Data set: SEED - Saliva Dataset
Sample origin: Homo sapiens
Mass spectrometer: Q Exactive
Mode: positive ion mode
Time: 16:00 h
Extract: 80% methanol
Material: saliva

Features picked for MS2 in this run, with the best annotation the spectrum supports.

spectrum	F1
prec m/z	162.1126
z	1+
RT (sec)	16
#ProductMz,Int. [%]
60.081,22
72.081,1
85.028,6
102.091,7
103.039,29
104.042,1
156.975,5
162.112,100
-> Composition C7H16NO3+; not identified further. (p = 1.00)

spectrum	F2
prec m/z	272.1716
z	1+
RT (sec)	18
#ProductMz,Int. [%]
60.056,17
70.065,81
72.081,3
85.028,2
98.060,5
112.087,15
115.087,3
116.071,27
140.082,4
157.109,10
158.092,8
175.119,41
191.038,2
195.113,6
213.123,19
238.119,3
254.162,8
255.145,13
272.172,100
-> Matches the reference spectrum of Prolylarginine. Formula C11H21N5O3, ion [M+H]+, structure N=C(N)NCCCC(NC(=O)C1CCCN1)C(=O)O. Regioisomers cannot be ruled out by MS2. Compound class: Organic acids and derivatives / Carboxylic acids and derivatives.

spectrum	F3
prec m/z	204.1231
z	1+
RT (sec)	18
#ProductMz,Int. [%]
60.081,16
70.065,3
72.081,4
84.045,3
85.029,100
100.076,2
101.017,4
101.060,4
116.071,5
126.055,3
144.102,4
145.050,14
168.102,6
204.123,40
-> Main product ions: 168.102 C9H14NO2+, 145.050 C6H9O4+, 116.071 C5H10NO2+, 85.029 C4H5O2+, 60.081 C3H10N+. Composition C9H18NO4+; not identified further. (p = 1.00)

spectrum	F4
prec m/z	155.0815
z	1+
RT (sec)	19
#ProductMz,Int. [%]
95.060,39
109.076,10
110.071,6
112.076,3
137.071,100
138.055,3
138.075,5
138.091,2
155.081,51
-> Composition C7H11N2O2+; not identified further. (p = 1.00)

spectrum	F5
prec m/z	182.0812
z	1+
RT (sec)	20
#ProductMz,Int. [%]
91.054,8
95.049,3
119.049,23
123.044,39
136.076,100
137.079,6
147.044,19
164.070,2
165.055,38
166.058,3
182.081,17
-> Neutral losses: CH2O2 (formic acid (or H2O + CO)) to 136.076. Diagnostic: 136.076 tyrosine immonium. Putatively Tyrosine (C9H11NO3, [M+H]+): NC(Cc1ccc(O)cc1)C(=O)O. Belongs to Carboxylic acids and derivatives.

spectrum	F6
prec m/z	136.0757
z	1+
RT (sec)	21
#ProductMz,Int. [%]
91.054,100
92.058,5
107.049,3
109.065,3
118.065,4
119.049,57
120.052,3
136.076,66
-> Composition C8H10NO+; not identified further. May be an in-source fragment. (p = 1.00)

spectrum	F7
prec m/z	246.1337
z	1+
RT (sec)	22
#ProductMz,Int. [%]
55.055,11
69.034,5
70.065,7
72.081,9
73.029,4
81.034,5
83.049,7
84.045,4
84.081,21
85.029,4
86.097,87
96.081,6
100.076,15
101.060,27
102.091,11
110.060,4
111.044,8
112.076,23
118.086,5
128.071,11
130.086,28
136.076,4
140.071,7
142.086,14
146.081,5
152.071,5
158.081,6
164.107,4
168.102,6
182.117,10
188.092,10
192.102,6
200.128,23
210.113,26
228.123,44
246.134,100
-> Composition C11H20NO5+; not identified further. (p = 0.99)

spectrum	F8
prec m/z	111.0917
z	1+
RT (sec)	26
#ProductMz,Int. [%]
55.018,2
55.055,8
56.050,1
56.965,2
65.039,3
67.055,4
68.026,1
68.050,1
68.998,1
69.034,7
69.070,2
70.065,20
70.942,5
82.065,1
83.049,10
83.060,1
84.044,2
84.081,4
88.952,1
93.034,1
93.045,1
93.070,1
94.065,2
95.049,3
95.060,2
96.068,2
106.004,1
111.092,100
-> Peaks explained: 70.065 C4H8N+, 55.055 C4H7+. Composition C6H11N2+; not identified further. (p = 1.00)

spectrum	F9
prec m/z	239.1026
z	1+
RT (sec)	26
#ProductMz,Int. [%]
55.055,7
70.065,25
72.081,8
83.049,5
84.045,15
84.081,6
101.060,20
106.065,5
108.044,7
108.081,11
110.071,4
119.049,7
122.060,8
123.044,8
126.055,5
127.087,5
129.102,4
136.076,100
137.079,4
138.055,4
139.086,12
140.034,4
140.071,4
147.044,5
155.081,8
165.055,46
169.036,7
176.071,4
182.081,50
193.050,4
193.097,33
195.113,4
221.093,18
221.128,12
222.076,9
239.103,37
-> [M+H]+ of C11H14N2O4. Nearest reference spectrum Gly-Tyr, Oc1ccc(CC(NC(=O)CN)C(=O)O)cc1; the fit is partial, so an isomer is as likely. Compound class: Carboxylic acids and derivatives.

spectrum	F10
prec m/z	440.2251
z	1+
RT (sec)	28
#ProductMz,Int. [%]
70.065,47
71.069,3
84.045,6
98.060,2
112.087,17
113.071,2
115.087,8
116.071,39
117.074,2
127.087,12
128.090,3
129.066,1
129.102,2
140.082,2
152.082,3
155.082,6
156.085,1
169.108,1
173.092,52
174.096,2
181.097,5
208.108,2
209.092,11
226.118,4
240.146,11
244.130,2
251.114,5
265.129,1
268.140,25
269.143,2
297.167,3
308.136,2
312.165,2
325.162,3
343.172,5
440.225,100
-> Likely formula C18H29N7O6 ([M+H]+, ion C18H30N7O6+). Likely class: Polypeptides. (p = 1.00).
Possible structures for C18H29N7O6 [M+H]+ (probability): 21% N=C(N)NCCCC(NC(=O)C1CCC(=O)N1)C(=O)NCC(=O)N1CCCC1C(=O)O (in silico); 79% not listed

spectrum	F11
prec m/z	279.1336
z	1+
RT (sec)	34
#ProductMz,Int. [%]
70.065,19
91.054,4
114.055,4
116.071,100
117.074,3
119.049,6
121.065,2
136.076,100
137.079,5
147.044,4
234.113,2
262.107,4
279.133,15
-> [M+H]+, C14H18N2O4, NC(Cc1ccc(O)cc1)C(=O)N1CCCC1C(=O)O, tyrosyl-proline [level 2]. (Carboxylic acids and derivatives)

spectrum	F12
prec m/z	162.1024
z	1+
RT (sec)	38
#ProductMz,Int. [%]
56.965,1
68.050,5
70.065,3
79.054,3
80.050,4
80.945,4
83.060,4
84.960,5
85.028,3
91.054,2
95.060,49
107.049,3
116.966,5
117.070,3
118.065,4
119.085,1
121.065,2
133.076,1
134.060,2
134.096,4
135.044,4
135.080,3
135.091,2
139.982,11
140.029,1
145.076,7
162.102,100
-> Composition C9H12N3+; not identified further. (p = 0.99)
